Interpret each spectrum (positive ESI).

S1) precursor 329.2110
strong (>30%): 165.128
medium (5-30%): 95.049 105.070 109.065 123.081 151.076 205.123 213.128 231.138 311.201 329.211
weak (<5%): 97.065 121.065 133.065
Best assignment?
The ion is C21H29O3+. Confidence 0.99.

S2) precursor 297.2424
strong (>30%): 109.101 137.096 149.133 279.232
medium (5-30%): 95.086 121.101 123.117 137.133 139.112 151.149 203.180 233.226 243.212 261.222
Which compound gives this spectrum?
Likely formula C18H32O3 ([M+H]+, ion C18H33O3+). Confidence 0.76.

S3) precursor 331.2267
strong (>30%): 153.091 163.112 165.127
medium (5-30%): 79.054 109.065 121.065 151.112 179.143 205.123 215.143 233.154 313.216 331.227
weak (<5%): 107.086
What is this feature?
The ion is C21H31O3+. Confidence 0.99.

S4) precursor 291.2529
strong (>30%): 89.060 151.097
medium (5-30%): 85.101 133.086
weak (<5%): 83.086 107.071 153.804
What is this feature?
The ion is C16H35O4+. Likely class: Organooxygen compounds. Confidence 1.00.

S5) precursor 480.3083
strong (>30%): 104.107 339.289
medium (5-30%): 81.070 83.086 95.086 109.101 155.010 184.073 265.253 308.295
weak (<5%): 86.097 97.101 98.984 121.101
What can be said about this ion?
The ion is C23H47NO7P+. Likely class: Glycerophospholipids. Confidence 1.00.

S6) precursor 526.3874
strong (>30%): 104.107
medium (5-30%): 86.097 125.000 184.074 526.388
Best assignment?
The ion is C26H57NO7P+. Likely class: Glycerophospholipids. Confidence 1.00.

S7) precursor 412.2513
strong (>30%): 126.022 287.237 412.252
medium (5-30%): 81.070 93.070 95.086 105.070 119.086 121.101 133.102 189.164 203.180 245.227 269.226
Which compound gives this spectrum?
C22H37NO4S, seen as [M+H]+: FA 20:4 amide of taurine. The chain is known only by its carbons and double bonds. (N-acyl amide).

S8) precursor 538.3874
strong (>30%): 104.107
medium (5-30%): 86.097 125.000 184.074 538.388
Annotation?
The ion is C27H57NO7P+. Likely class: Glycerophospholipids. Confidence 0.99.

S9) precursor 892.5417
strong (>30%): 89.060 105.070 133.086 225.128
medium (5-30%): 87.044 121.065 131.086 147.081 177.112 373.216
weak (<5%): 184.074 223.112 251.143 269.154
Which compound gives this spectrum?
Likely formula C48H74O14 ([M+NH4]+, ion C48H78NO14+). Likely class: Benzene and substituted derivatives. Confidence 0.94.
Chance of each structure for C48H74O14 [M+NH4]+: CC(c1ccccc1)c1ccc(OCCOCCOCCOCCOCCOCCOCCOCCOCCOCCOCCOCCOCCO)c(C(C)c2ccccc2)c1 30%; other 70%

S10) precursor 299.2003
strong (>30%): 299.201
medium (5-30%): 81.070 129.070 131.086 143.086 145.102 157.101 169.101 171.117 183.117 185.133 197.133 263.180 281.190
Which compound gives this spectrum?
The ion is C20H27O2+. Confidence 1.00.

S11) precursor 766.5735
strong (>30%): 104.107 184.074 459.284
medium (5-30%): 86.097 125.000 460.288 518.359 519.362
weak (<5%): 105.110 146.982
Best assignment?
The ion is C44H81NO7P+. Likely class: Glycerophospholipids. Confidence 0.99.

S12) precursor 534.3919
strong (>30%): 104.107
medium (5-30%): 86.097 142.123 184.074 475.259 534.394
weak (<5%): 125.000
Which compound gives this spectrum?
The ion is C28H57NO6P+. Likely class: Glycerophospholipids. Confidence 0.99.

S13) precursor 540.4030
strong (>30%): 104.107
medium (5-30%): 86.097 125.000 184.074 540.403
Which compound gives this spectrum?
The ion is C27H59NO7P+. Likely class: Glycerophospholipids. Confidence 1.00.

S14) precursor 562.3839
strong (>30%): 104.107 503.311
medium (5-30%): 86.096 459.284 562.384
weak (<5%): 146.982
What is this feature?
Likely formula C27H58NO7P ([M+Na]+, ion C27H58NNaO7P+). Likely class: Glycerophospholipids. Confidence 0.99.

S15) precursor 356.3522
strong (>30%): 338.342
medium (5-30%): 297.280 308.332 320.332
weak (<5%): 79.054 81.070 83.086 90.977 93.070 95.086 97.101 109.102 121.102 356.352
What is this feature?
Likely formula C22H45NO2 ([M+H]+, ion C22H46NO2+). Confidence 0.99.

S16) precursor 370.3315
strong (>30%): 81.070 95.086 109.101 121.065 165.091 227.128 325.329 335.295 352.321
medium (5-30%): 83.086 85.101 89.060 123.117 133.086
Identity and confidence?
The ion is C22H44NO3+. Confidence 0.99.

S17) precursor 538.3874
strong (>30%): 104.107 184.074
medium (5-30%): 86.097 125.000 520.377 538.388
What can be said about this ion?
lysophosphatidylcholine; LPC 19:0; C27H56NO7P; [M+H]+.

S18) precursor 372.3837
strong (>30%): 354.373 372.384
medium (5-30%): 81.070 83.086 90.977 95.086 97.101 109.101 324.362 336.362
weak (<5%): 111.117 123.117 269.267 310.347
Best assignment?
Likely formula C23H49NO2 ([M+H]+, ion C23H50NO2+). Confidence 0.97.

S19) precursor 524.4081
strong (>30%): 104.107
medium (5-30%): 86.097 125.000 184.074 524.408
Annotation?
The ion is C27H59NO6P+. Likely class: Glycerophospholipids. Confidence 1.00.

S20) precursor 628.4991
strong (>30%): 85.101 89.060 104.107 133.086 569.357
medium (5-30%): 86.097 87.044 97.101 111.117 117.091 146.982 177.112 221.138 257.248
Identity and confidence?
The ion is C32H70NO10+. Likely class: Organooxygen compounds. Confidence 0.92.

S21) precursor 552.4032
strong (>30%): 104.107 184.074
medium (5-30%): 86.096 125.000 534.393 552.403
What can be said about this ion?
lysophosphatidylcholine; LPC 20:0; C28H58NO7P; [M+H]+.

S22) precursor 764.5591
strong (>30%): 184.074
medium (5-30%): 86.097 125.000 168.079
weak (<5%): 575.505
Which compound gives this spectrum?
Level 3: PC O-36:6 | C44H78NO7P | [M+H]+. Sum composition; the individual chains are not resolved.

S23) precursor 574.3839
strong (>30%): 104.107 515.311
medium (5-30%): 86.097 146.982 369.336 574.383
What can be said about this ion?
The ion is C28H58NNaO7P+. Likely class: Glycerophospholipids. Confidence 1.00.

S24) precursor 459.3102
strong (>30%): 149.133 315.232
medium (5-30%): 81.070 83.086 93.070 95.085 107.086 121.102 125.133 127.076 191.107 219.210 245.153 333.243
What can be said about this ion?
The ion is C28H43O5+. Likely class: Prenol lipids. Confidence 0.98.

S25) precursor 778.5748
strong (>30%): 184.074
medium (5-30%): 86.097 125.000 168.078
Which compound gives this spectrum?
The ion is C45H81NO7P+. Likely class: Glycerophospholipids. Confidence 0.94.

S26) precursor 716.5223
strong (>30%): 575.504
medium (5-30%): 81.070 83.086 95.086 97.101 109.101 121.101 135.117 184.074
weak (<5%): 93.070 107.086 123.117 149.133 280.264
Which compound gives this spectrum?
The ion is C39H75NO8P+. Likely class: Glycerophospholipids. Confidence 1.00.

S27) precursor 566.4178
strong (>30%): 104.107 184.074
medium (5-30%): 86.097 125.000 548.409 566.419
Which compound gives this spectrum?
lysophosphatidylcholine; LPC 21:0; C29H60NO7P; [M+H]+.

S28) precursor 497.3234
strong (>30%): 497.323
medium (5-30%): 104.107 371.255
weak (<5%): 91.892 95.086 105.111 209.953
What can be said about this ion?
The ion is C29H46NaO5+. This ion alone may not settle the call. Confidence 0.92.

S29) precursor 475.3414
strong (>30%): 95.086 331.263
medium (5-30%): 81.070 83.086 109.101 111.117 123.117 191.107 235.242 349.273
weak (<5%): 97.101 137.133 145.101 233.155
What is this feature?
The ion is C29H47O5+. Confidence 0.94.

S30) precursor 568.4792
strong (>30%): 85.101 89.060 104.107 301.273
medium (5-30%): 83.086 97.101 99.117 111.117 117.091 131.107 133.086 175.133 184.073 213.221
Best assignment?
The ion is C30H66NO8+. Likely class: Organooxygen compounds. Confidence 0.99.

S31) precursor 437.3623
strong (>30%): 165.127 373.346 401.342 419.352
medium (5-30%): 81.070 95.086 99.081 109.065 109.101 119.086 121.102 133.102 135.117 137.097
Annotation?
The ion is C27H49O4+. Confidence 0.99.

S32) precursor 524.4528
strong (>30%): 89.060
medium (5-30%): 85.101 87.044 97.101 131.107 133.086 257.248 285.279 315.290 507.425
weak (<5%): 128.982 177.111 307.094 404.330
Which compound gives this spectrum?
Likely formula C28H58O7 ([M+NH4]+, ion C28H62NO7+). Likely class: Organooxygen compounds. Confidence 0.98.

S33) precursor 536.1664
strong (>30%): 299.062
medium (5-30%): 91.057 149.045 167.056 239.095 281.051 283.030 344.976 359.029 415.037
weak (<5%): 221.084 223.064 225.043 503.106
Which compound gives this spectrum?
No confident match or formula.

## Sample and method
Instrument: Q Exactive
Preparation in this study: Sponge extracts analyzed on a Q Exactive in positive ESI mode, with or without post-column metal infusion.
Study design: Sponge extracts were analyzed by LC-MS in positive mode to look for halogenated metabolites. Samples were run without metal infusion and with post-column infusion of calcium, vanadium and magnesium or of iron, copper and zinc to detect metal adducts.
This injection: method: positive mode, Fe/Cu/Zn infusion; material: sponge extract
Dataset: 06102022 QE pos-mode
Tags: sponge, metal, halogen
MassIVE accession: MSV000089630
